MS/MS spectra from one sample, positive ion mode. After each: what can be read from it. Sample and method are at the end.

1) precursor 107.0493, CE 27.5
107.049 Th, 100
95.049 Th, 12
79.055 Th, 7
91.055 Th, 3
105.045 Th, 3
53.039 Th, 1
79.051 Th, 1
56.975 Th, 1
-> Ion formula C7H7O+; adduct and structure open.
Peaks: m/z 53.039 C4H5+; m/z 79.055 C6H7+

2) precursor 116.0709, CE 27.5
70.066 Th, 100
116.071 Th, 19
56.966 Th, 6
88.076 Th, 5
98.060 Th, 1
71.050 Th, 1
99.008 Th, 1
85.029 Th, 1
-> [M+H]+ of C5H9NO2: Proline, O=C(O)C1CCCN1. Likely class: Carboxylic acids and derivatives.
Peaks: m/z 70.066 C4H8N+ pyrrolinium (proline/pyrrolidine immonium); m/z 88.076 C4H10NO+; m/z 116.071 C5H10NO2+ precursor
Candidates for C5H9NO2 [M+H]+, with the chance of each: Proline, O=C(O)C1CCCN1, p=0.91; something else, p=0.09

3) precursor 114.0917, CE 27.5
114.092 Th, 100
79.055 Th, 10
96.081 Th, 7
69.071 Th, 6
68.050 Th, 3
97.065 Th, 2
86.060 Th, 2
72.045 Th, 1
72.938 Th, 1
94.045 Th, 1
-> Ion formula C6H12NO+; adduct and structure open.
Peaks: m/z 68.050 C4H6N+; m/z 69.071 C5H9+; m/z 72.045 C3H6NO+; m/z 79.055 C6H7+; m/z 86.060 C4H8NO+; m/z 96.081 C6H10N+; m/z 97.065 C6H9O+; m/z 114.092 C6H12NO+ precursor

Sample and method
Species named by the depositors: Marchantia polymorpha
Mass spectrometer: Q Exactive
Project: Reference metabolome of Marchantia polymorpha, several tissues, redundant spectra removed
